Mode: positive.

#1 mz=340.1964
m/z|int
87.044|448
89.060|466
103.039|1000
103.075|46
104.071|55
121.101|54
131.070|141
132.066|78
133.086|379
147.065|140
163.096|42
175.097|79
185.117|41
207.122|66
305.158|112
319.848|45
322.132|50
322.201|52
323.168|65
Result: Composition C14H30NO8+; not identified further. Estimated probability 1.00. Retention time: 156 s.
Fragment ions: 87.044 C4H7O2+; 89.060 C4H9O2+; 103.039 C4H7O3+; 103.075 C5H11O2+; 121.101 C9H13+; 131.070 C6H11O3+; 133.086 C6H13O3+; 147.065 C6H11O4+; 163.096 C7H15O4+; 175.097 C8H15O4+; 185.117 C10H17O3+; 207.122 C9H19O5+

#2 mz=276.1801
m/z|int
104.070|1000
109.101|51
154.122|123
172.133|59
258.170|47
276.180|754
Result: Best ion formula, uncertain: C13H26NO5+. Estimated probability 0.80. Retention time: 157 s.
Fragment ions: 104.070 C4H10NO2+; 109.101 C8H13+; 154.122 C9H16NO+; 172.133 C9H18NO2+; 258.170 C13H24NO4+ (H2O lost); 276.180 C13H26NO5+ (precursor)

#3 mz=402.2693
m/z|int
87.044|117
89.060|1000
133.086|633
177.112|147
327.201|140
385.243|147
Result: Ion C17H40NO9+, likely [M+NH4]+ of C17H36O9; structure open. Class: Organooxygen compounds. Estimated probability 0.97. Retention time: 158 s.
Chance of each structure for C17H36O9 [M+NH4]+: 0.23 COCCOCCOCCOCCOCCOCCOCCOCCO; 0.06 OCCOCCOCCOCCCOCCOCCOCCOCCO (in silico); 0.03 OCCOCCOCCCOCCOCCOCCOCCOCCO (in silico); 0.68 other
Fragment ions: 87.044 C4H7O2+; 89.060 C4H9O2+; 133.086 C6H13O3+; 177.112 C8H17O4+; 327.201 C14H31O8+ (C3H9NO lost); 385.243 C17H37O9+ (NH3 lost)

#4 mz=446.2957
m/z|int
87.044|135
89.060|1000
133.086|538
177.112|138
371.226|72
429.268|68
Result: Ion C19H44NO10+, likely [M+NH4]+ of C19H40O10; structure open. Class: Organooxygen compounds. Estimated probability 0.99. Retention time: 165 s.
Chance of each structure for C19H40O10 [M+NH4]+: 0.27 CC(O)COCCOCCOCCOCCOCCOCCOCCOCCO; 0.09 CC(CO)OCCOCCOCCOCCOCCOCCOCCOCCO (in silico); 0.07 nonaethylene glycol monomethyl ether, COCCOCCOCCOCCOCCOCCOCCOCCOCCO; 0.04 OCCCOCCOCCOCCOCCOCCOCCOCCOCCO (in silico); 0.53 other
Fragment ions: 87.044 C4H7O2+; 89.060 C4H9O2+; 133.086 C6H13O3+; 177.112 C8H17O4+; 371.226 C16H35O9+ (C3H9NO lost); 429.268 C19H41O10+ (NH3 lost)

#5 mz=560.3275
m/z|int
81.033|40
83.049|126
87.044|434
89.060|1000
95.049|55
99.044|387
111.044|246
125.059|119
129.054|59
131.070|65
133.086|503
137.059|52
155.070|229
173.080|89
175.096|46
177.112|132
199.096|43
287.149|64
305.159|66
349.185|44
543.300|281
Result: Ion C24H50NO13+, likely [M+NH4]+ of C24H46O13; structure open. Estimated probability 0.97. Retention time: 165 s.
Fragment ions: 81.033 C5H5O+; 83.049 C5H7O+; 87.044 C4H7O2+; 89.060 C4H9O2+; 95.049 C6H7O+; 99.044 C5H7O2+; 111.044 C6H7O2+; 125.059 C7H9O2+; 129.054 C6H9O3+; 131.070 C6H11O3+; 133.086 C6H13O3+; 137.059 C8H9O2+; 155.070 C8H11O3+; 173.080 C8H13O4+; 175.096 C8H15O4+; 177.112 C8H17O4+; 199.096 C10H15O4+; 287.149 C14H23O6+; 305.159 C14H25O7+; 543.300 C24H47O13+ (NH3 lost)

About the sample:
Source given for the study: Homo sapiens
MS platform: Q Exactive
Preparation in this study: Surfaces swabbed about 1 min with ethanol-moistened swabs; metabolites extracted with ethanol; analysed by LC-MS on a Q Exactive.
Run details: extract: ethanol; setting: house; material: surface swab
Data set: Homechem LCMS data
